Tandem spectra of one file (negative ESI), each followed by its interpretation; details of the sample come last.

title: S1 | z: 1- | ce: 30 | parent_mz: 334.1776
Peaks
129.103;51 C6H13N2O-
130.087;96 C6H12NO2-
147.045;162 C9H7O2- (loss of C8H17N3O2)
164.072;786 C9H10NO2- (loss of C8H14N2O2)
168.114;76 C8H14N3O- (loss of C9H10O3)
169.098;215 C8H13N2O2- (loss of C9H11NO2)
186.125;999 C8H16N3O2- (loss of C9H8O2)
198.125;65 C9H16N3O2- (loss of C8H8O2)
233.166;130 C14H21N2O- (loss of C3H3NO3)
273.162;43
290.188;199 C16H24N3O2- (loss of CO2)
334.178;667 C17H24N3O4- (precursor)
ID: Ion formula C17H24N3O4-; adduct and structure open. (p = 1.00). It comes off at 3.7 min.

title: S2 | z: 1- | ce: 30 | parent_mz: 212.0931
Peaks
82.030;173 C4H4NO- (loss of C6H10O3)
98.025;725 C4H4NO2- (loss of C6H10O2)
111.033;95
112.077;40 C6H10NO- (loss of C4H4O3)
140.072;527 C7H10NO2- (loss of C3H4O2)
168.103;999 C9H14NO2- (loss of CO2)
212.093;296 C10H14NO4- (precursor)
ID: Ion formula C10H14NO4-; adduct and structure open. (p = 1.00). It comes off at 3.7 min.

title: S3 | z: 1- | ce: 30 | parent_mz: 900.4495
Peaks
96.009;96 C4H2NO2-
166.088;145 C9H12NO2-
210.079;84 C11H8N5-
220.109;490 C11H14N3O2-
227.140;827 C11H19N2O3-
250.120;147 C12H16N3O3-
280.167;82 C14H22N3O3-
324.157;979 C15H22N3O5-
377.183;52
403.162;217
421.172;178
438.237;332 C21H28N9O2-
501.285;66
545.273;115
551.319;166
575.283;128
605.330;90
631.311;519
632.306;43
642.291;68
649.321;999 C30H45N6O10-
650.325;48
666.345;96
672.301;101
852.432;66
870.437;389 C41H60N9O12- (loss of CH2O)
882.437;195 C42H60N9O12- (loss of H2O)
900.448;833 C42H62N9O13- (precursor)
ID: Ion C42H62N9O13-, likely [M-H]- of C42H63N9O13; structure open. (p = 0.92). It comes off at 3.7 min.

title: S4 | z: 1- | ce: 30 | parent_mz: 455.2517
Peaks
74.025;100 C2H4NO2-
118.051;55 C4H8NO3-
127.051;570 C5H7N2O2-
140.072;52 C7H10NO2-
187.109;88 C8H15N2O3-
213.125;62 C10H17N2O3-
223.108;65 C11H15N2O3-
226.120;47 C10H16N3O3-
240.136;130 C11H18N3O3-
292.204;97 C16H26N3O2- (loss of C5H9NO5)
367.235;194 C18H31N4O4- (loss of C3H4O3)
393.253;44
411.225;999 C19H31N4O6- (loss of C2H4O)
455.253;93 C21H35N4O7- (precursor)
ID: Ion C21H35N4O7-, likely [M-H]- of C21H36N4O7; structure open. (p = 0.99). It comes off at 3.7 min.

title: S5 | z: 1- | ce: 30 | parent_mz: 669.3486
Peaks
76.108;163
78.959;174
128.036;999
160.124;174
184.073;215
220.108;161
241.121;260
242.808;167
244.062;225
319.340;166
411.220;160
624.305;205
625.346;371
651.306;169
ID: Unassigned. It comes off at 3.7 min.

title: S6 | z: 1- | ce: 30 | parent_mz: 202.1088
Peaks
73.029;11 C3H5O2- (loss of C6H11NO2)
114.092;36 C6H12NO- (loss of C3H4O3)
123.045;11 C7H7O2- (loss of C2H9NO2)
130.088;180 C6H12NO2- (loss of C3H4O2)
140.108;30 C8H14NO- (loss of CH2O3)
158.119;254 C8H16NO2- (loss of CO2)
164.837;26
202.109;999 C9H16NO4- (precursor)
ID: Ion C9H16NO4-, likely [M-H]- of C9H17NO4; structure open. (p = 0.99). It comes off at 3.7 min.
Structure candidates for C9H17NO4 [M-H]-, most likely first: N-Lactoyl-leucine (N-Lac-Leu), CC(C)CC(NC(=O)C(C)O)C(=O)O: 24%; N-Lactoyl-isoleucine (N-Lac-Ile), CCC(C)C(NC(=O)C(C)O)C(=O)O (in silico): 4%; something else: 72%

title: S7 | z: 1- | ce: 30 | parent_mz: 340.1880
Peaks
116.072;999 C5H10NO2-
179.119;42 C10H15N2O- (loss of C6H11NO4)
180.103;60 C10H14NO2- (loss of C6H12N2O3)
183.114;61 C9H15N2O2- (loss of C7H11NO3)
223.109;619 C11H15N2O3- (loss of C5H11NO2)
296.198;345 C15H26N3O3- (loss of CO2)
340.188;659 C16H26N3O5- (precursor)
ID: Ion formula C16H26N3O5-; adduct and structure open. (p = 0.99). It comes off at 3.7 min.

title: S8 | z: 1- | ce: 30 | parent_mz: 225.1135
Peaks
59.014;999 C2H3O2- (loss of C10H14O2)
225.113;244 C12H17O4- (precursor)
ID: Ion C12H17O4-, likely [M-H]- of C12H18O4; structure open. (p = 0.99). It comes off at 3.7 min.
Structure candidates for C12H18O4 [M-H]-, most likely first: 12-hydroxyjasmonic acid, O=C(O)CC1CCC(=O)C1CC=CCCO: 42%; 4'-hydroxyjasmonic acid, CC(O)C=CCC1C(=O)CCC1CC(=O)O: 6%; something else: 52%

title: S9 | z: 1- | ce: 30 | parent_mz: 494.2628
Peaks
54.919;45
116.072;284 C5H10NO2-
127.051;36 C5H7N2O2-
166.062;15 C7H8N3O2-
167.046;86 C7H7N2O3-
184.073;219 C7H10N3O3-
185.057;34 C7H9N2O4-
192.103;13 C11H14NO2-
209.130;18 C11H17N2O2-
229.155;24 C11H21N2O3-
238.120;13 C11H16N3O3-
264.099;22 C12H14N3O4-
281.126;32 C12H17N4O4-
282.219;112 C15H28N3O2-
296.198;16 C15H26N3O3- (loss of C8H10N2O4)
326.209;293 C16H28N3O4- (loss of C7H8N2O3)
333.194;82 C17H25N4O3- (loss of C6H11NO4)
377.183;111 C18H25N4O5- (loss of C5H11NO2)
494.262;999 C23H36N5O7- (precursor)
ID: Ion C23H36N5O7-, likely [M-H]- of C23H37N5O7; structure open. (p = 0.99). It comes off at 3.7 min.

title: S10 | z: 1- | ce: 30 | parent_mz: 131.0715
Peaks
85.030;28 C4H5O2- (loss of C2H6O)
85.066;482 C5H9O- (loss of CH2O2)
87.045;33 C4H7O2- (loss of C2H4O)
131.071;999 C6H11O3- (precursor)
ID: Ion formula C6H11O3-; adduct and structure open. (p = 1.00). It comes off at 3.7 min.

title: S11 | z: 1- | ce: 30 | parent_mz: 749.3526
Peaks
128.035;464 C5H6NO3-
164.072;38 C9H10NO2-
214.088;55 C13H12NO2-
225.088;129 C10H13N2O4-
261.125;427 C14H17N2O3-
275.104;19 C14H15N2O4-
277.119;31 C14H17N2O4-
328.167;25 C18H22N3O3-
358.177;44 C19H24N3O4-
372.157;75 C19H22N3O5-
375.204;31 C19H27N4O4-
376.188;25 C19H26N3O5-
390.167;20 C19H24N3O6-
677.330;19 C35H45N6O8- (loss of C3H4O2)
705.363;46 C37H49N6O8- (loss of CO2)
731.341;49 C38H47N6O9- (loss of H2O)
749.352;999 C38H49N6O10- (precursor)
ID: Ion C38H49N6O10-, likely [M-H]- of C38H50N6O10; structure open. (p = 0.98). It comes off at 3.7 min.
Structure candidates for C38H50N6O10 [M-H]-, most likely first: CC(C)C(NC(=O)C1CCCN1C(=O)C(N)Cc1ccc(O)cc1)C(=O)NC(CCC(=O)O)C(=O)N1CCCC1C(=O)NC(Cc1ccccc1)C(=O)O: 47%; CC(C)C(NC(=O)C(N)Cc1ccc(O)cc1)C(=O)N1CCCC1C(=O)NC(CCC(=O)O)C(=O)N1CCCC1C(=O)NC(Cc1ccccc1)C(=O)O: 10%; something else: 43%

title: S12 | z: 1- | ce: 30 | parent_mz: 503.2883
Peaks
55.922;47
130.087;76 C6H12NO2-
167.083;40 C8H11N2O2-
169.099;47 C8H13N2O2-
183.151;151 C10H19N2O-
227.140;858 C11H19N2O3-
275.140;179 C15H19N2O3-
459.299;38 C25H39N4O4- (loss of CO2)
503.288;999 C26H39N4O6- (precursor)
ID: Ion formula C26H39N4O6-; adduct and structure open. (p = 1.00). It comes off at 3.7 min.

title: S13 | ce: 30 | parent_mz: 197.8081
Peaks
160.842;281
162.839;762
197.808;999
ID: No annotation. It comes off at 3.7 min.

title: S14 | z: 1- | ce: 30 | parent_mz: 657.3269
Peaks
71.014;161 C3H3O2-
73.030;71 C3H5O2-
85.030;159 C4H5O2-
89.025;53 C3H5O3-
101.024;288 C4H5O3-
113.025;134 C5H5O3-
114.056;58 C5H8NO2-
116.072;224 C5H10NO2-
128.035;999 C5H6NO3-
131.035;88 C5H7O4-
161.046;76 C6H9O5-
163.089;41 C9H11N2O-
166.087;64 C9H12NO2-
179.056;42 C6H11O6-
181.098;118 C9H13N2O2-
183.114;105 C9H15N2O2-
184.110;72 C8H14N3O2-
221.066;76 C8H13O7-
225.088;94 C10H13N2O4-
227.104;539 C10H15N2O4-
243.115;71 C14H15N2O2-
314.152;279 C17H20N3O3-
324.157;50 C15H22N3O5-
331.179;108 C17H23N4O3-
342.167;96 C15H24N3O6-
389.183;189 C19H25N4O5-
411.206;41
496.256;119
522.236;183 C27H32N5O6- (loss of C5H13NO3)
552.769;78
595.328;85
613.336;59 C31H45N6O7- (loss of CO2)
639.315;165 C32H43N6O8- (loss of H2O)
657.327;300 C32H45N6O9- (precursor)
ID: Ion C32H45N6O9-, likely [M-H]- of C32H46N6O9; structure open. (p = 0.93). It comes off at 3.7 min.

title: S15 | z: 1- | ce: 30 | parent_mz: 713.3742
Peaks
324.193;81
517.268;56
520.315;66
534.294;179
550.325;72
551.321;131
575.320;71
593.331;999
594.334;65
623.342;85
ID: No confident match or formula. It comes off at 3.7 min.

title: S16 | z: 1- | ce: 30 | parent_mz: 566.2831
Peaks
62.921;40
127.051;44 C5H7N2O2-
128.035;391 C5H6NO3-
130.088;204 C6H12NO2-
195.078;74 C9H11N2O3-
238.084;102 C10H12N3O4-
239.068;318 C10H11N2O5-
255.135;44 C12H19N2O4-
256.094;33 C10H14N3O5-
282.219;53 C15H28N3O2-
292.131;43 C14H18N3O4-
306.145;37
326.209;787 C16H28N3O4-
353.146;50 C15H21N4O6-
373.189;62
391.198;33
417.178;242 C20H25N4O6- (loss of C6H15NO3)
435.189;294 C20H27N4O7- (loss of C6H13NO2)
437.240;78 C21H33N4O6- (loss of C5H7NO3)
438.226;33
494.263;71 C23H36N5O7- (loss of C3H4O2)
548.274;185 C26H38N5O8- (loss of H2O)
566.286;999 C26H40N5O9- (precursor)
ID: Ion C26H40N5O9-, likely [M-H]- of C26H41N5O9; structure open. (p = 1.00). It comes off at 3.7 min.

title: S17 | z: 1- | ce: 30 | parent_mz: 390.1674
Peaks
96.009;60 C4H2NO2-
98.025;228 C4H4NO2-
109.017;117 C5H3NO2-•
116.072;42 C5H10NO2-
130.087;130 C6H12NO2-
153.031;44 C6H5N2O3-
155.047;80 C6H7N2O3-
162.057;183 C9H8NO2-
166.087;190 C9H12NO2-
179.083;262 C9H11N2O2-
181.098;44 C9H13N2O2-
210.077;999 C10H12NO4- (loss of C9H12N2O2)
222.126;65
240.136;158 C11H18N3O3- (loss of C8H6O3)
259.073;101 C13H11N2O4- (loss of C6H13NO2)
261.088;85 C13H13N2O4- (loss of C6H11NO2)
299.160;40
346.179;46
390.167;585 C19H24N3O6- (precursor)
ID: Best ion formula, uncertain: C19H24N3O6-. (p = 0.51). It comes off at 3.7 min.

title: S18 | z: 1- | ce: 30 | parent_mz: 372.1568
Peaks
58.030;44 C2H4NO-
82.030;110 C4H4NO-
110.025;82 C5H4NO2-
110.061;93 C6H8NO-
112.041;110 C5H6NO2-
127.051;250 C5H7N2O2-
147.045;127 C9H7O2-
163.088;307 C9H11N2O-
164.072;999 C9H10NO2-
179.046;77 C8H7N2O3- (loss of C11H15NO2)
181.099;399 C9H13N2O2- (loss of C10H9NO3)
206.094;94 C10H12N3O2- (loss of C9H10O3)
207.077;49 C10H11N2O3- (loss of C9H11NO2)
214.088;52 C13H12NO2- (loss of C6H10N2O3)
217.135;99 C13H17N2O- (loss of C6H5NO4)
224.104;165 C10H14N3O3- (loss of C9H8O2)
231.114;390 C13H15N2O2- (loss of C6H7NO3)
261.125;93 C14H17N2O3- (loss of C5H5NO2)
328.166;138 C18H22N3O3- (loss of CO2)
372.156;492 C19H22N3O5- (precursor)
ID: Ion formula C19H22N3O5-; adduct and structure open. (p = 1.00). It comes off at 3.7 min.

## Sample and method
Organism or sample type: Lacticaseibacillus casei
Acquired on: Thermo Orbitrap Exploris 120
Time: 2 hours
Treatment: hydrogen peroxide oxidative stress
Material: bacterial cells
Genotype: evolved strain
Medium: MRS
Method: negative ion mode, reversed phase
Dose: 1.5 mM
Project: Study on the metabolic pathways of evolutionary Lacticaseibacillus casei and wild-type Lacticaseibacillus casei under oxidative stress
